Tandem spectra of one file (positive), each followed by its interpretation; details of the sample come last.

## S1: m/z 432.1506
432.1505,1000 (C18H26NO11+ precursor)
108.0816,655 (C7H10N+)
152.0710,620 (C8H10NO2+)
86.0973,354 (C5H12N+)
72.0816,271 (C4H10N+)
70.0660,263 (C4H8N+)
85.0292,232 (C4H5O2+)
127.0395,191 (C6H7O3+)
106.0659,173 (C7H8N+)
136.0764,150 (C8H10NO+)
160.0762,146 (C10H10NO+)
124.0759,130 (C7H10NO+)
69.0343,121 (C4H5O+)
109.0291,120 (C6H5O2+)
97.0289,76 (C5H5O2+)
170.0817,75 (C8H12NO3+)
81.0342,71 (C5H5O+)
187.0877,67
154.0869,65 (C8H12NO2+)
84.0815,63 (C5H10N+)
187.0611,58 (C8H11O5+)
84.0449,46 (C4H6NO+)
153.0743,43
414.2293,43
142.0663,42 (C10H8N+)
414.1384,42
112.0762,40 (C6H10NO+)
134.0604,40 (C8H8NO+)
354.1213,39 (C16H20NO8+ (loss of C2H6O3))
362.0635,39
98.9850,37
187.1068,37
123.0454,37 (C7H7O2+)
140.0710,37 (C7H10NO2+)
130.0509,33 (C5H8NO3+)
101.0708,33
Annotation: The ion is C18H26NO11+. Eluted at 3.1 min.

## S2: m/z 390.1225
107.0498,1000 (C7H7O+)
266.0700,896 (C9H16NO6S+)
146.0275,453 (C5H8NO2S+)
100.0223,247 (C4H6NS+)
248.0594,214 (C9H14NO5S+)
149.0238,149 (C8H5O3+)
188.0382,143 (C7H10NO3S+)
372.1123,101 (C16H22NO7S+ (loss of H2O))
267.0731,99
108.0531,81
200.0382,81 (C8H10NO3S+)
390.1227,78 (C16H24NO8S+ precursor)
158.0275,66 (C6H8NO2S+)
171.0113,49 (C7H7O3S+)
127.0395,47 (C6H7O3+)
98.9907,45 (C4H3OS+)
122.0275,43 (C3H8NO2S+)
230.0485,39
97.0291,38
187.0608,38
85.0292,36
103.0396,34
142.0324,32
212.0384,32
109.0293,30
Annotation: C16H24NO8S+; most likely C16H23NO8S as [M+H]+. No structure assigned. Eluted at 3.1 min.

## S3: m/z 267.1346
267.1348,1000 (C13H19N2O4+ precursor)
181.0977,317 (C9H13N2O2+ (loss of C4H6O2))
87.0448,100 (C4H7O2+)
133.0764,86 (C8H9N2+)
121.0654,86 (C8H9O+)
136.0620,65 (C4H10NO4+)
135.0919,62 (C8H11N2+)
250.0706,54
208.0615,50 (C10H10NO4+ (loss of C3H9N))
222.1134,43 (C12H16NO3+ (loss of CH3NO))
182.1012,42
89.0604,39 (C4H9O2+)
70.0661,36 (C4H8N+)
85.0291,31 (C4H5O2+)
98.9848,25
222.0765,24 (C11H12NO4+ (loss of C2H7N))
69.0580,24
152.0708,21 (C8H10NO2+)
190.0869,21 (C11H12NO2+ (loss of C2H7NO2))
69.0343,20 (C4H5O+)
178.0871,19 (C10H12NO2+ (loss of C3H7NO2))
148.0763,19 (C9H10NO+)
107.0497,19 (C7H7O+)
180.0664,18 (C9H10NO3+ (loss of C4H9NO))
249.1234,17
221.1290,17 (C12H17N2O2+ (loss of CH2O2))
250.1154,16
122.0687,15
68.0502,14 (C4H6N+)
194.0815,13 (C10H12NO3+ (loss of C3H7NO))
71.0498,13 (C4H7O+)
145.1344,12
Annotation: Tentative composition C13H19N2O4+. Eluted at 3.1 min.

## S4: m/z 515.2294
515.2300,1000 (C21H35N6O7S+ precursor)
110.0719,923 (C5H8N3+)
156.0772,840 (C6H10N3O2+)
271.1046,250 (C10H15N4O5+)
104.0536,246 (C4H10NS+)
86.0972,187 (C5H12N+)
253.0938,184 (C10H13N4O4+)
172.1161,162 (C9H18NS+)
217.1376,128 (C10H21N2OS+)
56.0504,89 (C3H6N+)
70.0659,85 (C4H8N+)
95.0612,60 (C5H7N2+)
225.0991,54 (C9H13N4O3+)
111.0752,53
61.0115,51 (C2H5S+)
157.0806,47
72.0815,47 (C4H10N+)
236.0674,43 (C10H10N3O4+)
136.0875,41 (C7H10N3+)
98.0971,35
112.0762,34
140.0710,32
Annotation: The ion is C21H35N6O7S+. Class: Polypeptides. Eluted at 3.1 min.

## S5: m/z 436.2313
436.2317,1000 (C19H30N7O5+ precursor)
120.0813,616 (C8H10N+)
177.1028,288 (C10H13N2O+)
70.0660,261 (C4H8N+)
158.0928,165 (C6H12N3O2+)
116.0712,143 (C5H10NO2+)
149.0239,128 (C8H5O3+)
175.1198,109 (C6H15N4O2+)
100.0512,97 (C3H6N3O+)
215.1143,84 (C8H15N4O3+)
112.0875,71 (C5H10N3+)
205.0981,70 (C11H13N2O2+)
115.0869,61 (C5H11N2O+)
121.0848,52
173.0931,42 (C7H13N2O3+)
107.0498,39 (C7H7O+)
60.0565,38
172.1089,35 (C7H14N3O2+)
420.1662,34
178.1061,28
110.0719,26 (C5H8N3+)
137.0600,24
Annotation: C19H30N7O5+; most likely C19H29N7O5 as [M+H]+. No structure assigned. Class: Polypeptides. Eluted at 3.1 min.
Possible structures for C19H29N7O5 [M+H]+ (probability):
- N=C(N)NCCCC(NC(=O)CNC(=O)C(Cc1ccccc1)NC(=O)CN)C(=O)O (in silico) (0.12)
- something else (0.88)

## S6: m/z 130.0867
84.0815,1000 (C5H10N+ (loss of CH2O2))
84.0451,531 (C4H6NO+ (loss of C2H6O))
130.0867,447 (C6H12NO2+ precursor)
85.0291,206 (C4H5O2+ (loss of C2H7N))
56.0504,121 (C3H6N+ (loss of C3H6O2))
85.0655,92 (C5H9O+ (loss of CH3NO))
85.0848,84
85.0483,43
67.0551,41 (C5H7+ (loss of CH5NO2))
112.0763,36 (C6H10NO+ (loss of H2O))
103.0548,32
57.0344,31 (C3H5O+ (loss of C3H7NO))
70.0659,31 (C4H8N+ (loss of C2H4O2))
95.0498,31 (C6H7O+ (loss of H2O + NH3))
Annotation: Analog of Glutamic acid gamma methyl ester (COC(=O)CCC(N)C(=O)O); mass difference -31.9898, -O2. That gives C6H11NO2 ([M+H]+). Treat the relationship as a lead only. Eluted at 3.1 min.

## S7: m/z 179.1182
134.0968,1000 (C9H12N+ (loss of CH3NO))
161.1077,381 (C10H13N2+ (loss of H2O))
135.1003,163
162.1111,78
162.0917,71 (C10H12NO+ (loss of NH3))
136.0761,50 (C8H10NO+ (loss of C2H5N))
179.1184,46 (C10H15N2O+ precursor)
85.0291,45
70.0660,34
Annotation: The ion is C10H15N2O+. Eluted at 3.2 min.

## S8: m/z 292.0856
130.0327,1000 (C5H8NOS+)
112.0222,366 (C5H6NS+)
85.0292,125 (C4H5O2+)
292.0842,68 (C11H18NO6S+ precursor)
131.0362,63
149.0236,59 (C8H5O3+)
70.9958,49 (C3H3S+)
97.0290,47 (C5H5O2+)
275.1407,37
129.0549,36
69.0342,32
107.0498,31
164.0706,31
Annotation: C11H18NO6S+; most likely C11H17NO6S as [M+H]+. No structure assigned. Eluted at 3.2 min.
Possible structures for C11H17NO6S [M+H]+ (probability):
- Cc1nc(COC2OC(CO)C(O)C(O)C2O)cs1 (in silico) (0.14)
- something else (0.86)

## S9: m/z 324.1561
107.0498,1000 (C7H7O+)
72.0816,510 (C4H10N+)
219.1345,384 (C9H19N2O4+)
85.0292,376 (C4H5O2+)
200.1035,349 (C8H14N3O3+)
163.0607,243 (C6H11O5+)
201.0875,242 (C8H13N2O4+)
218.1142,194 (C8H16N3O4+)
90.0557,188 (C3H8NO2+)
84.0451,170 (C4H6NO+)
127.0396,168 (C6H7O3+)
83.0611,153 (C4H7N2+)
145.0502,152 (C6H9O4+)
307.1660,147
324.1571,145 (C15H22N3O5+ precursor)
154.1229,143 (C9H16NO+)
120.0814,131 (C8H10N+)
86.0972,108 (C5H12N+)
70.0660,80 (C4H8N+)
192.1023,73 (C11H14NO2+)
69.0344,71 (C4H5O+)
148.1126,67 (C10H14N+)
127.1124,49 (C8H15O+)
201.1064,48
84.0814,46 (C5H10N+)
97.0291,45 (C5H5O2+)
108.0532,45
155.0817,42 (C7H11N2O2+)
120.0659,42 (C4H10NO3+)
87.0448,36
163.0388,35
61.0292,35
81.0342,34
202.0897,32
Annotation: Tentative composition C15H22N3O5+. Eluted at 3.2 min.

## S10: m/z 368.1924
206.1394,1000 (C9H20NO4+)
76.0765,441 (C3H10NO+)
70.0660,198 (C4H8N+)
188.1292,139 (C9H18NO3+)
205.0712,125 (C8H13O6+)
207.1422,122
112.0762,120 (C6H10NO+)
85.0290,109 (C4H5O2+)
110.0718,105
107.0498,102 (C7H7O+)
102.0556,96 (C4H8NO2+)
85.0653,94 (C5H9O+)
156.0768,82
58.0659,80 (C3H8N+)
140.0709,75 (C7H10NO2+)
153.0912,41 (C9H13O2+)
95.0498,38
170.1175,36
129.0549,34
171.1010,34
351.1620,31
263.1141,30
Annotation: The ion is C15H30NO9+. Eluted at 3.3 min.

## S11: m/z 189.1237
86.0972,1000 (C5H12N+)
132.1024,532 (C6H14NO2+ (loss of C2H3NO))
143.1184,250 (C7H15N2O+ (loss of CH2O2))
87.1004,84
133.1060,51
144.1220,33
149.0237,33
Annotation: The ion is C8H17N2O3+. Class: Carboxylic acids and derivatives. Eluted at 3.3 min.

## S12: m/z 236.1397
166.0616,1000 (C7H8N3O2+ (loss of C5H10))
236.1401,819 (C12H18N3O2+ precursor)
120.0813,391 (C8H10N+)
149.0350,128 (C7H5N2O2+ (loss of C5H13N))
167.0655,101
71.0864,99 (C5H11+)
191.0817,51 (C10H11N2O2+ (loss of C2H7N))
Annotation: Tentative composition C12H18N3O2+. Eluted at 3.3 min.

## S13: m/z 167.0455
140.0346,1000 (C6H6NO3+ (loss of HCN))
167.0456,547 (C7H7N2O3+ precursor)
141.0382,105
126.0555,70
94.0294,59 (C5H4NO+ (loss of C2H3NO2))
104.0137,48
112.0399,47 (C5H6NO2+ (loss of C2HNO))
108.0451,37
121.0765,34
149.0712,32
150.0554,31
140.0703,30
Annotation: C7H7N2O3+; most likely C7H6N2O3 as [M+H]+. No structure assigned. Class: Pyridines and derivatives. Eluted at 3.3 min.

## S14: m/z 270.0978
72.0816,1000 (C4H10N+)
270.0972,658 (C12H16NO6+ precursor)
107.0498,651 (C7H7O+)
108.0530,504
182.1183,410 (C10H16NO2+ (loss of C2O4))
81.0343,310 (C5H5O+)
85.0293,293 (C4H5O2+)
180.0662,287 (C9H10NO3+ (loss of C3H6O3))
252.0872,261 (C12H14NO5+ (loss of H2O))
108.0449,234 (C6H6NO+)
253.1911,216
254.1037,203
70.0660,184 (C4H8N+)
253.1217,175
110.0605,171 (C6H8NO+)
127.0394,167 (C6H7O3+)
97.0289,160 (C5H5O2+)
252.1238,147
134.0606,135 (C8H8NO+)
137.0599,125 (C8H9O2+)
126.0550,124 (C6H8NO2+)
122.0605,117 (C7H8NO+)
212.0919,112 (C10H14NO4+ (loss of C2H2O2))
205.0982,112
109.0289,104 (C6H5O2+)
73.0655,102 (C4H9O+)
86.0606,101 (C4H8NO+)
207.0782,100
71.0499,98 (C4H7O+)
211.0716,92
111.0443,62 (C6H7O2+)
99.0448,58 (C5H7O2+)
224.0917,58
192.1019,58
210.1127,58
69.0343,58 (C4H5O+)
Annotation: The ion is C12H16NO6+. Eluted at 3.3 min.

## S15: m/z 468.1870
468.1878,1000 (C22H30NO10+ precursor)
288.1239,443 (C16H18NO4+)
110.0721,240
136.0761,182 (C8H10NO+)
244.1329,156
272.1282,125
164.0710,119 (C9H10NO2+)
289.1255,103
450.1761,100
156.0773,91
270.1133,84 (C16H16NO3+)
123.0444,83 (C7H7O2+)
86.0970,73 (C5H12N+)
209.1033,71 (C8H17O6+)
203.1393,66
238.0869,64 (C15H12NO2+)
210.0924,64 (C14H12NO+)
69.0342,41 (C4H5O+)
240.1024,38 (C15H14NO2+)
70.0658,36 (C4H8N+)
132.1027,35 (C6H14NO2+)
107.0499,30 (C7H7O+)
197.0838,29
257.1042,27 (C12H17O6+)
85.0291,27 (C4H5O2+)
108.0813,26 (C7H10N+)
136.0861,25
229.1103,23
169.0653,22 (C12H9O+)
273.1321,22
451.1756,21
73.0294,20 (C3H5O2+)
212.1075,19 (C14H14NO+)
169.8367,19
227.1096,19
97.0288,19 (C5H5O2+)
Annotation: C22H30NO10+; most likely C22H29NO10 as [M+H]+. No structure assigned. Eluted at 3.3 min.

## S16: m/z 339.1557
339.1560,1000 (C16H23N2O6+ precursor)
321.1453,339 (C16H21N2O5+ (loss of H2O))
303.1350,135 (C16H19N2O4+ (loss of 2 H2O))
275.1400,99 (C15H19N2O3+ (loss of CH2O2 + H2O))
207.1132,89 (C11H15N2O2+)
322.1500,75
257.1290,61 (C15H17N2O2+ (loss of CH6O4))
107.0498,57 (C7H7O+)
293.1498,52
85.0292,41 (C4H5O2+)
247.1450,39 (C14H19N2O2+ (loss of C2H4O4))
229.1337,39
285.1248,33 (C16H17N2O3+ (loss of 3 H2O))
127.0397,33 (C6H7O3+)
304.1385,27
105.0190,26 (C3H5O4+)
220.1211,18
69.0342,17 (C4H5O+)
137.0600,16 (C8H9O2+)
208.1175,15
276.1430,15
87.0083,14 (C3H3O3+)
233.1285,14
110.0718,13
219.1139,13
180.1023,12
215.1189,12
97.0290,12
201.1029,11
109.0287,11
163.0755,11
234.1364,10
81.0343,10
231.0506,10
Annotation: The ion is C16H23N2O6+. Eluted at 3.3 min.

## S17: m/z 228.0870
127.0395,1000 (C6H7O3+)
70.0660,855 (C4H8N+)
98.0608,829 (C5H8NO+)
81.0342,573 (C5H5O+)
228.0879,470 (C10H14NO5+ precursor)
85.0291,425 (C4H5O2+)
83.0863,405 (C6H11+)
55.0552,392 (C4H7+)
107.0497,373 (C7H7O+)
210.0772,357 (C10H12NO4+ (loss of H2O))
140.0711,340 (C7H10NO2+ (loss of C3H4O3))
144.0660,303 (C6H10NO3+ (loss of C4H4O2))
101.0602,301 (C5H9O2+)
109.0289,267 (C6H5O2+)
182.0815,261 (C9H12NO3+ (loss of CH2O2))
129.0552,250 (C6H9O3+ (loss of C4H5NO2))
126.0556,242 (C6H8NO2+)
164.0711,239 (C9H10NO2+ (loss of CH2O2 + H2O))
147.0657,235 (C6H11O4+ (loss of C4H3NO))
210.1122,221
96.0451,216 (C5H6NO+)
122.0608,213 (C7H8NO+)
99.0449,212 (C5H7O2+)
151.0869,209
72.0815,203 (C4H10N+)
79.0549,193 (C6H7+)
110.0605,187 (C6H8NO+)
86.0607,173 (C4H8NO+)
111.0445,170 (C6H7O2+)
84.0815,169 (C5H10N+)
69.0342,163 (C4H5O+)
166.0865,160 (C9H12NO2+ (loss of CH2O3))
83.0497,156 (C5H7O+)
71.0498,154 (C4H7O+)
211.1091,152
168.0665,148 (C8H10NO3+ (loss of C2H4O2))
Annotation: The ion is C10H14NO5+. Eluted at 3.3 min.

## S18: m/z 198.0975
70.0659,1000
112.0875,487
74.0973,153
85.0291,53 (C4H5O2+)
100.0764,51
163.0872,44
140.1073,36
181.0985,34
121.0767,30
Annotation: The ion is C6H16NO6+. Eluted at 3.4 min.

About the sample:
Organism: Cyrtopodium glutiniferum
Instrument: Q Exactive Plus
Preparation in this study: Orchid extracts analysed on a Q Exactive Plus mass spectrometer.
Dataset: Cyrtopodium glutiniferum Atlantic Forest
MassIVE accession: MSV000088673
